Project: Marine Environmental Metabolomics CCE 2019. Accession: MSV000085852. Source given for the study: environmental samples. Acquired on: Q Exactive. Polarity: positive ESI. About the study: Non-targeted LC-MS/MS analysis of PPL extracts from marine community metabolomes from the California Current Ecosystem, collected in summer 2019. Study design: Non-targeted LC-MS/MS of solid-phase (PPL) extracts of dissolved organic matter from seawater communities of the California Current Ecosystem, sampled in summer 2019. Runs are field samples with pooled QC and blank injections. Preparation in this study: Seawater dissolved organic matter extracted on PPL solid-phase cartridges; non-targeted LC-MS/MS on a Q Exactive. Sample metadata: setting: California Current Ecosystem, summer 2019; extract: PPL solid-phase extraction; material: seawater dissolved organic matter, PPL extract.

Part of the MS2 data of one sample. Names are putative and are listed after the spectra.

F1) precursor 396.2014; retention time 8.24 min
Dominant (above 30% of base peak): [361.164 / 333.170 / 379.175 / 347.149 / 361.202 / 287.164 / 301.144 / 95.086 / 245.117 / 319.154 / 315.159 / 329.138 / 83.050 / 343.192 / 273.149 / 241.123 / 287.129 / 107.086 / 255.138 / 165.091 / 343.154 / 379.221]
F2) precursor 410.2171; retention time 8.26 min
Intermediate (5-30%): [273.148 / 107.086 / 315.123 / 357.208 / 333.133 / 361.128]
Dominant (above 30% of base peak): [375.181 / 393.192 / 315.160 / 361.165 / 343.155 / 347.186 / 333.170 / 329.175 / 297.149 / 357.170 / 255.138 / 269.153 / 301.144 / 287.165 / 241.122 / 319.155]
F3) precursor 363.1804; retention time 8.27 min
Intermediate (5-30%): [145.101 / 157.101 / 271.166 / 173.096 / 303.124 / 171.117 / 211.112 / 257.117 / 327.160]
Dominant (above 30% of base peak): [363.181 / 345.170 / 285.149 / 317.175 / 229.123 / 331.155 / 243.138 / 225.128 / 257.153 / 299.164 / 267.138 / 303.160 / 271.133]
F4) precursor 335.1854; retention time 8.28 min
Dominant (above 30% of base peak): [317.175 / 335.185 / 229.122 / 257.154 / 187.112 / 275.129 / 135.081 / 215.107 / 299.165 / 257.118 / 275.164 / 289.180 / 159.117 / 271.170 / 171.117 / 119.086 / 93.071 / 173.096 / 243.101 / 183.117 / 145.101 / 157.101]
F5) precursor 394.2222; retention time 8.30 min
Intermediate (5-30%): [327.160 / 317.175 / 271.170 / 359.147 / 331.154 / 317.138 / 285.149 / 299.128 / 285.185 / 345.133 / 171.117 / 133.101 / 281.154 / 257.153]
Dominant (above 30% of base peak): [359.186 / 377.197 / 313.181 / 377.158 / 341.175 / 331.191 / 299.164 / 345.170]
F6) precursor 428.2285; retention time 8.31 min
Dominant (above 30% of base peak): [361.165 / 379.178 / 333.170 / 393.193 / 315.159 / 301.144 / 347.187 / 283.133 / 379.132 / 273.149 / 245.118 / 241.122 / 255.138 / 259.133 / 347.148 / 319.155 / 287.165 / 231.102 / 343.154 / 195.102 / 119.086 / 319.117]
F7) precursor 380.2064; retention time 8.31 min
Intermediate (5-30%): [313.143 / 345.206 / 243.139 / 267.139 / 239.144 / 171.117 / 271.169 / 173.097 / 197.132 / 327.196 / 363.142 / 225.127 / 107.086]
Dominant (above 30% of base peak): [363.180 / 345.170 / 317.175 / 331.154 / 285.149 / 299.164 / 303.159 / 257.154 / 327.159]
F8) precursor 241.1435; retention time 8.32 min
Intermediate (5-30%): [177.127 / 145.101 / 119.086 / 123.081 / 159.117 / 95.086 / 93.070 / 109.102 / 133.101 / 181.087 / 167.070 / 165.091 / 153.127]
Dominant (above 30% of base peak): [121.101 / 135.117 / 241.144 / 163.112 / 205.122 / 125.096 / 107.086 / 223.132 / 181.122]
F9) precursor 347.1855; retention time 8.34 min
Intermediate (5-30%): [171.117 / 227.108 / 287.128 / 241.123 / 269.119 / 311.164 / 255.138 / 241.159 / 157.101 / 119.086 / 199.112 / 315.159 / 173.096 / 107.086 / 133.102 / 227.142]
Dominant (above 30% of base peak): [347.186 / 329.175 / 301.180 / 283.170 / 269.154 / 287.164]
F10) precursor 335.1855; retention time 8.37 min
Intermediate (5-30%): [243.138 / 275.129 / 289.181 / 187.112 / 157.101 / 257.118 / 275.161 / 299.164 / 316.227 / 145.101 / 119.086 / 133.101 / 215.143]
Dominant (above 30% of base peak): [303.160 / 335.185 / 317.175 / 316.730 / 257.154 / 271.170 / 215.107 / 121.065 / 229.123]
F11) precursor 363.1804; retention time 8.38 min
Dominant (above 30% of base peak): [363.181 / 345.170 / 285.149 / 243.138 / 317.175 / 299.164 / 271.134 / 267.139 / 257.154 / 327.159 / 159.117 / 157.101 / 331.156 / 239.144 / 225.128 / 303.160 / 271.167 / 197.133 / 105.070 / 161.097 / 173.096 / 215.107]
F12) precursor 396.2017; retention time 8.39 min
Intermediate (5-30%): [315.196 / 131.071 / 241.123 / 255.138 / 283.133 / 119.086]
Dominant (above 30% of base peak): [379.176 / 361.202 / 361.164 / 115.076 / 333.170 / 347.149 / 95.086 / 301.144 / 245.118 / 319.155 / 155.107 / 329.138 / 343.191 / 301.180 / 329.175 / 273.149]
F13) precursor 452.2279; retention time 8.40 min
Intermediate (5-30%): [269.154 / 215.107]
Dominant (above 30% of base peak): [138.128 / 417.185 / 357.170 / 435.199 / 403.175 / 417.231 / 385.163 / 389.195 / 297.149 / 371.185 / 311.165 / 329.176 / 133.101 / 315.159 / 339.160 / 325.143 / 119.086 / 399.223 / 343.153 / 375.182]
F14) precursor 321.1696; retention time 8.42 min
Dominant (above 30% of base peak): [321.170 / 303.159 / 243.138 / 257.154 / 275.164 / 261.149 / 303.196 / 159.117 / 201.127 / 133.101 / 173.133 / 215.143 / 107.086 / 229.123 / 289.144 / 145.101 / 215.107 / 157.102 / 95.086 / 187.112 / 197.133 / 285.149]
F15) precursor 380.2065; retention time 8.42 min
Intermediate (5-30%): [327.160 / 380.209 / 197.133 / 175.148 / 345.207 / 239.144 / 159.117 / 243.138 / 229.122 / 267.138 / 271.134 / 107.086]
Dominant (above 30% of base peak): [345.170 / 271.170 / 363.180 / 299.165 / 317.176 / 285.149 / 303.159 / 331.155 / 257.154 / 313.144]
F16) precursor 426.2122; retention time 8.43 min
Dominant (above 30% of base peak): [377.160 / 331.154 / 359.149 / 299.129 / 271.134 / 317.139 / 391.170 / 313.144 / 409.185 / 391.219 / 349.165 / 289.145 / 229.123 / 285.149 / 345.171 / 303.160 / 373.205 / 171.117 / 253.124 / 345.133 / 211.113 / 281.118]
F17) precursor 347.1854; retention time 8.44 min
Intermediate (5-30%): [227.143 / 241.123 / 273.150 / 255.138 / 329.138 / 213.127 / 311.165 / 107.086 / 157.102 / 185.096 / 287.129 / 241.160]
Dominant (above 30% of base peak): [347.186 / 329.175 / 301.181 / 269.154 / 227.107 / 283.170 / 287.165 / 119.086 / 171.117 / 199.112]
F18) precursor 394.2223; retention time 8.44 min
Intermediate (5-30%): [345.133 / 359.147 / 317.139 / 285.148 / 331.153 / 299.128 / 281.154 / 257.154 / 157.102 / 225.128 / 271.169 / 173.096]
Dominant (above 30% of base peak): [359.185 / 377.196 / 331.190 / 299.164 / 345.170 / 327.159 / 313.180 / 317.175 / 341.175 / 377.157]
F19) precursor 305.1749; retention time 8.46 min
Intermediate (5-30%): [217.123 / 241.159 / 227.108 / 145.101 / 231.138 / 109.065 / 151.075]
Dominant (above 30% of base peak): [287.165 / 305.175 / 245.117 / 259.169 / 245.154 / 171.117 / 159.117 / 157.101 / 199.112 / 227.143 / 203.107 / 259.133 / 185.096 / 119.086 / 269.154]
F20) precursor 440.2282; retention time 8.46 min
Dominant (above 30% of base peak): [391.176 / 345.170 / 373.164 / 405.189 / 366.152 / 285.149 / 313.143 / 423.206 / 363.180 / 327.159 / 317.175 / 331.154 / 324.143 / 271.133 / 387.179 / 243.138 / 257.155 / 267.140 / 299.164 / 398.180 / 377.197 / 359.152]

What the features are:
F1 (396.2014): Ion formula C20H30NO7+; adduct and structure open.
Assigned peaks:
- 83.050 C5H7O+
- 95.086 C7H11+
- 107.086 C8H11+
- 165.091 C10H13O2+
- 245.117 C15H17O3+
- 255.138 C17H19O2+
- 273.149 C17H21O3+
- 287.129 C17H19O4+
- 287.164 C18H23O3+
- 301.144 C18H21O4+
- 315.159 C19H23O4+
- 319.154 C18H23O5+
- 329.138 C19H21O5+
- 333.170 C19H25O5+
- 343.154 C20H23O5+
- 347.149 C19H23O6+
- 361.164 C20H25O6+
- 379.175 C20H27O7+
F2 (410.2171): Ion C21H32NO7+, likely [M+NH4]+ of C21H28O7; structure open.
Assigned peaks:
- 107.086 C8H11+
- 273.148 C17H21O3+
- 287.165 C18H23O3+
- 297.149 C19H21O3+
- 301.144 C18H21O4+
- 315.123 C18H19O5+
- 315.160 C19H23O4+
- 319.155 C18H23O5+
- 329.175 C20H25O4+
- 333.170 C19H25O5+
- 343.155 C20H23O5+
- 347.186 C20H27O5+
- 357.170 C21H25O5+
- 361.165 C20H25O6+
- 375.181 C21H27O6+
- 393.192 C21H29O7+
F3 (363.1804): Ion formula C20H27O6+; adduct and structure open.
Assigned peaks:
- 145.101 C11H13+
- 157.101 C12H13+
- 171.117 C13H15+
- 173.096 C12H13O+
- 211.112 C15H15O+
- 225.128 C16H17O+
- 229.123 C15H17O2+
- 243.138 C16H19O2+
- 267.138 C18H19O2+
- 271.133 C17H19O3+
- 285.149 C18H21O3+
- 299.164 C19H23O3+
- 303.124 C17H19O5+
- 303.160 C18H23O4+
- 317.175 C19H25O4+
- 327.160 C20H23O4+
- 331.155 C19H23O5+
- 345.170 C20H25O5+
- 363.181 C20H27O6+ (precursor)
F4 (335.1854): Ion formula C19H27O5+; adduct and structure open.
Assigned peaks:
- 93.071 C7H9+
- 119.086 C9H11+
- 135.081 C9H11O+
- 145.101 C11H13+
- 157.101 C12H13+
- 159.117 C12H15+
- 171.117 C13H15+
- 173.096 C12H13O+
- 183.117 C14H15+
- 187.112 C13H15O+
- 215.107 C14H15O2+
- 229.122 C15H17O2+
- 257.118 C16H17O3+
- 257.154 C17H21O2+
- 271.170 C18H23O2+
- 275.129 C16H19O4+
- 275.164 C17H23O3+
- 289.180 C18H25O3+
- 299.165 C19H23O3+
- 317.175 C19H25O4+
- 335.185 C19H27O5+ (precursor)
F5 (394.2222): Ion C21H32NO6+, likely [M+NH4]+ of C21H28O6; structure open.
Assigned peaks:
- 133.101 C10H13+
- 171.117 C13H15+
- 257.153 C17H21O2+
- 271.170 C18H23O2+
- 281.154 C19H21O2+
- 285.149 C18H21O3+
- 285.185 C19H25O2+
- 299.128 C18H19O4+
- 299.164 C19H23O3+
- 313.181 C20H25O3+
- 317.138 C18H21O5+
- 317.175 C19H25O4+
- 327.160 C20H23O4+
- 331.154 C19H23O5+
- 331.191 C20H27O4+
- 341.175 C21H25O4+
- 345.170 C20H25O5+
- 359.186 C21H27O5+
- 377.197 C21H29O6+
F6 (428.2285): Ion C21H34NO8+, likely [M+NH4]+ of C21H30O8; structure open.
Assigned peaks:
- 119.086 C9H11+
- 195.102 C11H15O3+
- 231.102 C14H15O3+
- 283.133 C18H19O3+
- 287.165 C18H23O3+
- 301.144 C18H21O4+
- 315.159 C19H23O4+
- 319.155 C18H23O5+
- 333.170 C19H25O5+
- 343.154 C20H23O5+
- 347.187 C20H27O5+
- 361.165 C20H25O6+
F7 (380.2064): Ion C20H30NO6+, likely [M+NH4]+ of C20H26O6; structure open.
Assigned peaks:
- 107.086 C8H11+
- 171.117 C13H15+
- 173.097 C12H13O+
- 197.132 C15H17+
- 239.144 C17H19O+
- 243.139 C16H19O2+
- 257.154 C17H21O2+
- 267.139 C18H19O2+
- 285.149 C18H21O3+
- 299.164 C19H23O3+
- 303.159 C18H23O4+
- 313.143 C19H21O4+
- 317.175 C19H25O4+
- 327.159 C20H23O4+
- 331.154 C19H23O5+
- 345.170 C20H25O5+
- 363.180 C20H27O6+
F8 (241.1435): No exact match. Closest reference: 3-Butylidene-6,7-dihydroxy-4,5,6,7-tetrahydro-2-benzofuran-1(3H)-one, CCC=Cc1oc(O)c2c1CCC(O)C2O ([M+H]+ 225.1121), shifted by +16.0313 (+CH4). That gives C13H20O4 ([M+H]+). The link is tentative.
Assigned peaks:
- 93.070 C7H9+
- 95.086 C7H11+
- 107.086 C8H11+
- 109.102 C8H13+
- 119.086 C9H11+
- 121.101 C9H13+
- 123.081 C8H11O+
- 125.096 C8H13O+
- 133.101 C10H13+
- 135.117 C10H15+
- 145.101 C11H13+
- 153.127 C10H17O+
- 159.117 C12H15+
- 163.112 C11H15O+
- 165.091 C10H13O2+
- 177.127 C12H17O+
- 181.087 C10H13O3+
- 181.122 C11H17O2+
- 205.122 C13H17O2+
- 241.144 C13H21O4+ (precursor)
F9 (347.1855): Ion formula C20H27O5+; adduct and structure open.
Assigned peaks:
- 107.086 C8H11+
- 119.086 C9H11+
- 133.102 C10H13+
- 157.101 C12H13+
- 171.117 C13H15+
- 173.096 C12H13O+
- 199.112 C14H15O+
- 227.108 C15H15O2+
- 241.123 C16H17O2+
- 241.159 C17H21O+
- 269.154 C18H21O2+
- 283.170 C19H23O2+
- 287.128 C17H19O4+
- 287.164 C18H23O3+
- 301.180 C19H25O3+
- 311.164 C20H23O3+
- 315.159 C19H23O4+
- 329.175 C20H25O4+
- 347.186 C20H27O5+ (precursor)
F10 (335.1855): Ion formula C19H27O5+; adduct and structure open.
Assigned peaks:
- 119.086 C9H11+
- 121.065 C8H9O+
- 133.101 C10H13+
- 145.101 C11H13+
- 157.101 C12H13+
- 187.112 C13H15O+
- 215.107 C14H15O2+
- 215.143 C15H19O+
- 229.123 C15H17O2+
- 243.138 C16H19O2+
- 257.118 C16H17O3+
- 257.154 C17H21O2+
- 271.170 C18H23O2+
- 275.129 C16H19O4+
- 289.181 C18H25O3+
- 299.164 C19H23O3+
- 303.160 C18H23O4+
- 317.175 C19H25O4+
- 335.185 C19H27O5+ (precursor)
F11 (363.1804): Ion formula C20H27O6+; adduct and structure open.
Assigned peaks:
- 105.070 C8H9+
- 157.101 C12H13+
- 159.117 C12H15+
- 161.097 C11H13O+
- 173.096 C12H13O+
- 197.133 C15H17+
- 215.107 C14H15O2+
- 225.128 C16H17O+
- 239.144 C17H19O+
- 243.138 C16H19O2+
- 257.154 C17H21O2+
- 267.139 C18H19O2+
- 271.134 C17H19O3+
- 285.149 C18H21O3+
- 299.164 C19H23O3+
- 303.160 C18H23O4+
- 317.175 C19H25O4+
- 327.159 C20H23O4+
- 331.156 C19H23O5+
- 345.170 C20H25O5+
- 363.181 C20H27O6+ (precursor)
F12 (396.2017): Ion C20H30NO7+, likely [M+NH4]+ of C20H26O7; structure open.
Assigned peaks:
- 95.086 C7H11+
- 115.076 C6H11O2+
- 119.086 C9H11+
- 131.071 C6H11O3+
- 155.107 C9H15O2+
- 245.118 C15H17O3+
- 255.138 C17H19O2+
- 273.149 C17H21O3+
- 283.133 C18H19O3+
- 301.144 C18H21O4+
- 301.180 C19H25O3+
- 319.155 C18H23O5+
- 329.138 C19H21O5+
- 333.170 C19H25O5+
- 347.149 C19H23O6+
- 379.176 C20H27O7+
F13 (452.2279): Ion formula C23H34NO8+; adduct and structure open.
Assigned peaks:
- 119.086 C9H11+
- 133.101 C10H13+
- 215.107 C14H15O2+
- 269.154 C18H21O2+
- 311.165 C20H23O3+
- 315.159 C19H23O4+
- 325.143 C20H21O4+
- 329.176 C20H25O4+
- 339.160 C21H23O4+
- 357.170 C21H25O5+
- 371.185 C22H27O5+
- 375.182 C21H27O6+
- 403.175 C22H27O7+
F14 (321.1696): Ion C18H25O5+, likely [M+H]+ of C18H24O5; structure open.
Assigned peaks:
- 95.086 C7H11+
- 107.086 C8H11+
- 133.101 C10H13+
- 145.101 C11H13+
- 157.102 C12H13+
- 159.117 C12H15+
- 173.133 C13H17+
- 187.112 C13H15O+
- 197.133 C15H17+
- 201.127 C14H17O+
- 215.107 C14H15O2+
- 215.143 C15H19O+
- 229.123 C15H17O2+
- 243.138 C16H19O2+
- 257.154 C17H21O2+
- 261.149 C16H21O3+
- 275.164 C17H23O3+
- 285.149 C18H21O3+
- 289.144 C17H21O4+
- 303.159 C18H23O4+
- 321.170 C18H25O5+ (precursor)
F15 (380.2065): Ion C20H30NO6+, likely [M+NH4]+ of C20H26O6; structure open.
Assigned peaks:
- 107.086 C8H11+
- 159.117 C12H15+
- 175.148 C13H19+
- 197.133 C15H17+
- 229.122 C15H17O2+
- 239.144 C17H19O+
- 243.138 C16H19O2+
- 257.154 C17H21O2+
- 267.138 C18H19O2+
- 271.134 C17H19O3+
- 271.170 C18H23O2+
- 285.149 C18H21O3+
- 299.165 C19H23O3+
- 303.159 C18H23O4+
- 313.144 C19H21O4+
- 317.176 C19H25O4+
- 327.160 C20H23O4+
- 331.155 C19H23O5+
- 345.170 C20H25O5+
- 363.180 C20H27O6+
- 380.209 C20H30NO6+ (precursor)
F16 (426.2122): Ion C21H32NO8+, likely [M+NH4]+ of C21H28O8; structure open.
Assigned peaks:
- 171.117 C13H15+
- 211.113 C15H15O+
- 229.123 C15H17O2+
- 281.118 C18H17O3+
- 285.149 C18H21O3+
- 289.145 C17H21O4+
- 299.129 C18H19O4+
- 303.160 C18H23O4+
- 313.144 C19H21O4+
- 317.139 C18H21O5+
- 331.154 C19H23O5+
- 345.133 C19H21O6+
- 345.171 C20H25O5+
- 349.165 C19H25O6+
- 359.149 C20H23O6+
- 377.160 C20H25O7+
- 409.185 C21H29O8+
F17 (347.1854): Ion formula C20H27O5+; adduct and structure open.
Assigned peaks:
- 107.086 C8H11+
- 119.086 C9H11+
- 157.102 C12H13+
- 171.117 C13H15+
- 185.096 C13H13O+
- 199.112 C14H15O+
- 213.127 C15H17O+
- 227.107 C15H15O2+
- 227.143 C16H19O+
- 241.123 C16H17O2+
- 241.160 C17H21O+
- 255.138 C17H19O2+
- 269.154 C18H21O2+
- 273.150 C17H21O3+
- 283.170 C19H23O2+
- 287.129 C17H19O4+
- 287.165 C18H23O3+
- 301.181 C19H25O3+
- 311.165 C20H23O3+
- 329.175 C20H25O4+
- 347.186 C20H27O5+ (precursor)
F18 (394.2223): Ion C21H32NO6+, likely [M+NH4]+ of C21H28O6; structure open.
Assigned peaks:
- 157.102 C12H13+
- 173.096 C12H13O+
- 257.154 C17H21O2+
- 281.154 C19H21O2+
- 285.148 C18H21O3+
- 299.128 C18H19O4+
- 299.164 C19H23O3+
- 313.180 C20H25O3+
- 317.139 C18H21O5+
- 317.175 C19H25O4+
- 327.159 C20H23O4+
- 331.190 C20H27O4+
- 341.175 C21H25O4+
- 345.170 C20H25O5+
- 359.185 C21H27O5+
- 377.196 C21H29O6+
F19 (305.1749): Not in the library, but it fragments like parthenolide (C=C1C(=O)OC2C1CCC(C)=CCCC1(C)OC21) offset by +56.0262 = +C3H4O. That gives C18H24O4 ([M+H]+). The scaffold is a hypothesis.
Assigned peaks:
- 109.065 C7H9O+
- 119.086 C9H11+
- 145.101 C11H13+
- 151.075 C9H11O2+
- 157.101 C12H13+
- 159.117 C12H15+
- 171.117 C13H15+
- 185.096 C13H13O+
- 199.112 C14H15O+
- 203.107 C13H15O2+
- 217.123 C14H17O2+
- 227.108 C15H15O2+
- 227.143 C16H19O+
- 231.138 C15H19O2+
- 241.159 C17H21O+
- 245.117 C15H17O3+
- 245.154 C16H21O2+
- 259.133 C16H19O3+
- 259.169 C17H23O2+
- 269.154 C18H21O2+
- 287.165 C18H23O3+
- 305.175 C18H25O4+ (precursor)
F20 (440.2282): Ion formula C22H34NO8+; adduct and structure open.
Assigned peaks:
- 243.138 C16H19O2+
- 257.155 C17H21O2+
- 299.164 C19H23O3+
- 313.143 C19H21O4+
- 317.175 C19H25O4+
- 327.159 C20H23O4+
- 331.154 C19H23O5+
- 345.170 C20H25O5+
- 363.180 C20H27O6+
- 377.197 C21H29O6+
- 391.176 C21H27O7+
